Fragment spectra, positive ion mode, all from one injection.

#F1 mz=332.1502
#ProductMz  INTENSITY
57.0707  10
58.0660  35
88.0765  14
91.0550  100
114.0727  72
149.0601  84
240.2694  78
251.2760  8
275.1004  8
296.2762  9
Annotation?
Fragments: 149.0601 C9H9O2+, 91.0550 C7H7+. Composition C18H22NO5+; not identified further. Confidence 0.93. Observed at 13.6 min.

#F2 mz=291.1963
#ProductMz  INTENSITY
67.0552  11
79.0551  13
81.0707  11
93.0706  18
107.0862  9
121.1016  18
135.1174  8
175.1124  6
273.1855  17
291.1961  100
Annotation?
Peaks explained: 273.1855 C18H25O2+, 121.1016 C9H13+, 93.0706 C7H9+, 81.0707 C6H9+, 79.0551 C6H7+, 67.0552 C5H7+. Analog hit: FA 18:3;O | [M+H-H2O]+ | delta +13.9793 | +O -H2. That gives C18H27O3+. The link is tentative. Observed at 13.6 min.

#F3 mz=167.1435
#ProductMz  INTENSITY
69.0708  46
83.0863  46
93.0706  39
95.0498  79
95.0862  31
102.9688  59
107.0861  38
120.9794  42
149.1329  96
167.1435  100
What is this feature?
Fragments: 149.1329 C11H17+, 107.0861 C8H11+, 95.0498 C6H7O+, 93.0706 C7H9+, 83.0863 C6H11+, 69.0708 C5H9+. Composition C11H19O+; not identified further. Confidence 1.00. Observed at 13.7 min.

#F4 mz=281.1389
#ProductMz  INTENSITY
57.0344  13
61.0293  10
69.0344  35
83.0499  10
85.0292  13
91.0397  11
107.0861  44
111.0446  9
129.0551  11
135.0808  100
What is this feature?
Fragments: 135.0808 C9H11O+, 107.0861 C8H11+, 85.0292 C4H5O2+, 69.0344 C4H5O+. Composition C15H21O5+; not identified further. Confidence 1.00. Observed at 13.7 min.
Candidates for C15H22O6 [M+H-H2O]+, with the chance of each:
- 27% Cc1ccc(C2OC(CO)C(O)C(C(O)CO)O2)cc1C
- 9% Cc1ccc(C2OCC(O)C(C(O)C(O)CO)O2)cc1C
- 7% Cc1ccc(C2OCC(O)C(C(O)C(O)CO)O2)c(C)c1
- 57% something else

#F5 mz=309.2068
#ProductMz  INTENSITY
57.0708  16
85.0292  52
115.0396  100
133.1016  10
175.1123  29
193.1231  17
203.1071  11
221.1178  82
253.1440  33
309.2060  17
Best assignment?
Fragment formulas: 253.1440 C14H21O4+, 221.1178 C13H17O3+, 193.1231 C12H17O2+, 175.1123 C12H15O+, 115.0396 C5H7O3+, 85.0292 C4H5O2+. Composition C18H29O4+; not identified further. Confidence 0.97. Observed at 13.8 min.

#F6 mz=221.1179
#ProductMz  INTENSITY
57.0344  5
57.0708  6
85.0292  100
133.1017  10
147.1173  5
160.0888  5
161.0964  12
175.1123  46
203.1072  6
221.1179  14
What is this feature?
Fragments: 175.1123 C12H15O+, 85.0292 C4H5O2+. Composition C13H17O3+; not identified further. Confidence 1.00. Observed at 13.8 min.

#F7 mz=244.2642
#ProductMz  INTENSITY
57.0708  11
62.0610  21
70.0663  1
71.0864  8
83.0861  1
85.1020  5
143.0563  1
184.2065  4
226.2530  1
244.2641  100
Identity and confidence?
Assigned ions: 71.0864 C5H11+, 62.0610 C2H8NO+, 57.0708 C4H9+. C15H34NO+; most likely C15H33NO as [M+H]+. No structure assigned. Confidence 0.97. Observed at 13.8 min.
Candidates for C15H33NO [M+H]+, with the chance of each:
- 15% 2-(tridecan-2-ylamino)ethanol, CCCCCCCCCCCC(C)NCCO
- 85% something else

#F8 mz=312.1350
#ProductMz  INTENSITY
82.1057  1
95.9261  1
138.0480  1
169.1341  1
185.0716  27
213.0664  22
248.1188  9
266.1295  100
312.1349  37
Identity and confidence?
C17H18N3O3+; most likely C17H17N3O3 as [M+H]+. No structure assigned. Confidence 1.00. Observed at 13.8 min.
Candidates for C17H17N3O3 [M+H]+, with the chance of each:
- 31% CC(C)C(NC(=O)c1cc2c(cn1)[nH]c1ccccc12)C(=O)O
- 9% CC(C)C(NC(=O)c1nccc2c1[nH]c1ccccc12)C(=O)O (in silico)
- 60% something else

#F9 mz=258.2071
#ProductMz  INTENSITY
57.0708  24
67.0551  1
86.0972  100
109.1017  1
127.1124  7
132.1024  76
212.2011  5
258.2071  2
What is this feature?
The precursor loses CH2O2 (formic acid (or H2O + CO)) to 212.2011. Characteristic ions: 86.0972 leucine/isoleucine immonium. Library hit: Leu-C8:0; C14H27NO3; [M+H]+; C(CC)CCCCC(=O)NC(CC(C)C)C(=O)O. A positional isomer or stereoisomer could give the same spectrum. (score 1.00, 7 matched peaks). Observed at 13.8 min.

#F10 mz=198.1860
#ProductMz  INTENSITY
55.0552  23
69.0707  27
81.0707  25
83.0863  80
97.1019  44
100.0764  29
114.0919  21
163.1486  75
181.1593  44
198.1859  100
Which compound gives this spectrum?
Main product ions: 163.1486 C12H19+, 83.0863 C6H11+. Composition C12H24NO+; not identified further. Confidence 1.00. Observed at 13.8 min.

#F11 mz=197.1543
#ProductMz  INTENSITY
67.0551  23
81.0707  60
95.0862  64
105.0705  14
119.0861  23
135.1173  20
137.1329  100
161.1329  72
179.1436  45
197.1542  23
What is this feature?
Composition C12H21O2+; not identified further. Confidence 1.00. Observed at 13.9 min.

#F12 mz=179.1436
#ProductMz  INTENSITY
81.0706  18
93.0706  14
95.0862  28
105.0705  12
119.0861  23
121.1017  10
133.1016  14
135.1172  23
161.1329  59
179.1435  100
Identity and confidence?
Fragments: 161.1329 C12H17+, 95.0862 C7H11+. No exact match. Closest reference: 10-Hydroxydecanoic acid, O=C(O)CCCCCCCCCO ([M+H-2H2O]+ 153.1274), shifted by +26.0157 (+C2H2). Ion formula C12H19O+. Likely change: C2H2 more (two carbons and a double bond). The link is tentative. Possibly an in-source product of F11. Observed at 13.9 min.

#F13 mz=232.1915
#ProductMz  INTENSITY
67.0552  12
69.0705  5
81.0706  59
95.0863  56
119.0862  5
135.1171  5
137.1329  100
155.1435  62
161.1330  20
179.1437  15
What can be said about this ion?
Assigned ions: 155.1435 C10H19O+, 137.1329 C10H17+. Composition C12H26NO3+; not identified further. Confidence 1.00. Observed at 13.9 min.

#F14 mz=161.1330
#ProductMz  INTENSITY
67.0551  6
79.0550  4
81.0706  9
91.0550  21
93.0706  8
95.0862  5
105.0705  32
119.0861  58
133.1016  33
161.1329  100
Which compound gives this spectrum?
Assigned ions: 133.1016 C10H13+, 119.0861 C9H11+. Composition C12H17+; not identified further. Confidence 0.99. Observed at 13.9 min.

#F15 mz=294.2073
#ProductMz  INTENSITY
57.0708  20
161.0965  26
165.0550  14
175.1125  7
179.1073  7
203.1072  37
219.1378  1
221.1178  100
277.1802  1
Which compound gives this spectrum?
Main product ions: 221.1178 C13H17O3+, 179.1073 C11H15O2+, 175.1125 C12H15O+, 165.0550 C9H9O3+, 161.0965 C11H13O+, 57.0708 C4H9+. Composition C17H28NO3+; not identified further. Confidence 1.00. Observed at 14.0 min.

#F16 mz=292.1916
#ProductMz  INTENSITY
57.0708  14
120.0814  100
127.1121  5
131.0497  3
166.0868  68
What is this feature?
Marker ions: 120.0814 phenylalanine immonium. Neutral formula C17H25NO3 ([M+H]+); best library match Phe-C8:0, SMILES CCCCCCCC(=O)NC(Cc1ccccc1)C(=O)O. Isomers are not excluded. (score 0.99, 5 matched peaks). Observed at 14.0 min.

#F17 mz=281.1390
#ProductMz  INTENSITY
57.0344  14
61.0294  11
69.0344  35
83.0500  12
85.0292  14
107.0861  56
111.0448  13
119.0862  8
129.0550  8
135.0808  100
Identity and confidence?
Peaks explained: 135.0808 C9H11O+, 111.0448 C6H7O2+, 107.0861 C8H11+, 85.0292 C4H5O2+, 69.0344 C4H5O+, 57.0344 C3H5O+. Composition C15H21O5+; not identified further. Confidence 1.00. Observed at 14.1 min.
Candidates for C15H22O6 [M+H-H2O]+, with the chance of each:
- 27% Cc1ccc(C2OC(CO)C(O)C(C(O)CO)O2)cc1C
- 9% Cc1ccc(C2OCC(O)C(C(O)C(O)CO)O2)cc1C
- 7% Cc1ccc(C2OCC(O)C(C(O)C(O)CO)O2)c(C)c1
- 57% something else

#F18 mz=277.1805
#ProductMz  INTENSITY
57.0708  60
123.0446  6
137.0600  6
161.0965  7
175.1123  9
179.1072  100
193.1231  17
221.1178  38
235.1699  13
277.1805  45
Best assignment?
Main product ions: 179.1072 C11H15O2+, 57.0708 C4H9+. Composition C17H25O3+; not identified further. Confidence 1.00. Observed at 14.1 min.

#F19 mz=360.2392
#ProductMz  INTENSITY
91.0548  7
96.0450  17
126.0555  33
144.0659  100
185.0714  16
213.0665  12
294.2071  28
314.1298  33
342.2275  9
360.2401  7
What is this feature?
Main product ions: 294.2071 C17H28NO3+, 144.0659 C6H10NO3+, 126.0555 C6H8NO2+, 96.0450 C5H6NO+. Composition C18H34NO6+; not identified further. Confidence 1.00. Observed at 14.2 min.

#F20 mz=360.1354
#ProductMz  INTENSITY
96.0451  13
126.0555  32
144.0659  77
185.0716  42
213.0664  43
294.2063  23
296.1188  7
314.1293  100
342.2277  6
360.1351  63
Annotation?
Fragments: 314.1293 C20H16N3O+, 213.0664 C12H9N2O2+, 185.0716 C11H9N2O+, 144.0659 C6H10NO3+, 126.0555 C6H8NO2+, 96.0451 C5H6NO+. Composition C21H18N3O3+; not identified further. Confidence 0.99. Observed at 14.3 min.

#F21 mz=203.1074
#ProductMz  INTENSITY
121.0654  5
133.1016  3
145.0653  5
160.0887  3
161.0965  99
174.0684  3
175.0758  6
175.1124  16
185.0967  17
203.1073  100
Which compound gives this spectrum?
Fragments: 185.0967 C13H13O+, 175.1124 C12H15O+, 161.0965 C11H13O+. Composition C13H15O2+; not identified further. Confidence 1.00. Observed at 14.3 min.

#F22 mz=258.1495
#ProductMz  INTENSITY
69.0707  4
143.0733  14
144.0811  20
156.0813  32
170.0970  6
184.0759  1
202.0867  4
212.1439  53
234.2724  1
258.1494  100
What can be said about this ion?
Main product ions: 212.1439 C15H18N+, 170.0970 C12H12N+, 156.0813 C11H10N+, 144.0811 C10H10N+. C16H20NO2+; most likely C16H19NO2 as [M+H]+. No structure assigned. Confidence 0.99. Observed at 14.4 min.
Candidates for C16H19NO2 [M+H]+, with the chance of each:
- 16% 4-methyl-2-(naphthalen-2-ylamino)pentanoic acid, CC(C)CC(Nc1ccc2ccccc2c1)C(=O)O
- 84% something else

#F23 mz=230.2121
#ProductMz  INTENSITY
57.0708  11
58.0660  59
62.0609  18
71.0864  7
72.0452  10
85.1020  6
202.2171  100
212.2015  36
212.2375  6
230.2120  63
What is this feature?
C13H28NO2+; most likely C13H27NO2 as [M+H]+. No structure assigned. Confidence 0.91. Observed at 14.4 min.

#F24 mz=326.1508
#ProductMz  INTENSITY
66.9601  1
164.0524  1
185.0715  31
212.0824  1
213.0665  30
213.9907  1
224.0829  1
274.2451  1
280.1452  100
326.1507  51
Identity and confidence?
Peaks explained: 280.1452 C17H18N3O+, 185.0715 C11H9N2O+. C18H20N3O3+; most likely C18H19N3O3 as [M+H]+. No structure assigned. Confidence 1.00. Observed at 14.4 min.
Candidates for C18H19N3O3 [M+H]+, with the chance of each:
- 5% CCC(C)C(NC(=O)c1cc2c(cn1)[nH]c1ccccc12)C(=O)O
- 4% CC(C)CC(NC(=O)c1nccc2c1[nH]c1ccccc12)C(=O)O (in silico)
- 3% CC(C)CC(NC(=O)c1cc2c(cn1)[nH]c1ccccc12)C(=O)O
- 88% something else

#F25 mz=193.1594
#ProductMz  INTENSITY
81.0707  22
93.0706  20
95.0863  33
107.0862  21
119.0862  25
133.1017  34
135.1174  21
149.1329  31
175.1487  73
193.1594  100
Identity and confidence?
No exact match. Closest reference: 12-Hydroxy lauric acid, O=C(O)CCCCCCCCCCCO ([M+H-2H2O]+ 181.1587), shifted by +12.0000 (+C). Ion formula C13H21O+. Observed at 14.4 min.

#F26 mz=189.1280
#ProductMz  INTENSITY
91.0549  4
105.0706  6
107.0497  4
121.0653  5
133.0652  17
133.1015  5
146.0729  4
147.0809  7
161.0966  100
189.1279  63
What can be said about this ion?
Main product ions: 161.0966 C11H13O+, 147.0809 C10H11O+, 133.0652 C9H9O+, 105.0706 C8H9+. Composition C13H17O+; not identified further. Confidence 1.00. Observed at 14.4 min.

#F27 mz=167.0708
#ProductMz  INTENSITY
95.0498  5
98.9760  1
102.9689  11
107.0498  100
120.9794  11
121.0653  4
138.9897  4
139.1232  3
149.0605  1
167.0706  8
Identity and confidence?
Fragment formulas: 107.0498 C7H7O+, 95.0498 C6H7O+. C9H11O3+; most likely C9H10O3 as [M+H]+. No structure assigned. Confidence 0.98. Observed at 14.5 min.
Candidates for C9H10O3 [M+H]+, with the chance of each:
- 10% 3-(4-hydroxyphenyl)propionic acid, O=C(O)CCc1ccc(O)cc1
- 4% methyl 4-hydroxyphenylacetate, COC(=O)Cc1ccc(O)cc1
- 86% something else

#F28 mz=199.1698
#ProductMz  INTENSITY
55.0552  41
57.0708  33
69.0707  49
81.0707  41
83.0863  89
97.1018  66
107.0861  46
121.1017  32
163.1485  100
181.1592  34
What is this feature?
Peaks explained: 163.1485 C12H19+, 97.1018 C7H13+, 83.0863 C6H11+, 69.0707 C5H9+. Composition C12H23O2+; not identified further. Confidence 1.00. Observed at 14.5 min.
Candidates, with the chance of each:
- 9% 5-Dodecanolide, CCCCCCCC1CCCC(=O)O1 as [M+H]+
- 6% 3-hydroxylauric acid, CCCCCCCCCC(O)CC(=O)O as [M+H-H2O]+
- 4% 12-Hydroxy lauric acid, O=C(O)CCCCCCCCCCCO as [M+H-H2O]+
- 81% something else

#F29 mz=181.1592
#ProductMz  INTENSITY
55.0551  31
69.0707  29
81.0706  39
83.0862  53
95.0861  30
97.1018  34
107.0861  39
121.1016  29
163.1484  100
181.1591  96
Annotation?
Assigned ions: 163.1484 C12H19+, 107.0861 C8H11+, 83.0862 C6H11+, 81.0706 C6H9+. Composition C12H21O+; not identified further. Confidence 1.00. Observed at 14.5 min.

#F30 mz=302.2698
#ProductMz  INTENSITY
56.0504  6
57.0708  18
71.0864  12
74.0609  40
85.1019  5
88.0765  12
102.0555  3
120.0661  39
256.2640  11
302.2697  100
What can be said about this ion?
Fragments: 120.0661 C4H10NO3+, 74.0609 C3H8NO+, 57.0708 C4H9+. C17H36NO3+; most likely C17H35NO3 as [M+H]+. No structure assigned. Confidence 0.99. Observed at 14.6 min.

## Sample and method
Organism: Pseudomonas frederiksbergensis
Mass spectrometer: Q Exactive
Preparation in this study: Strains cultured, extracted and analyzed by LC-MS/MS on a Q Exactive.
Sample metadata: strain: OS210
Study: Tiny Earth JGI strains Batch 1
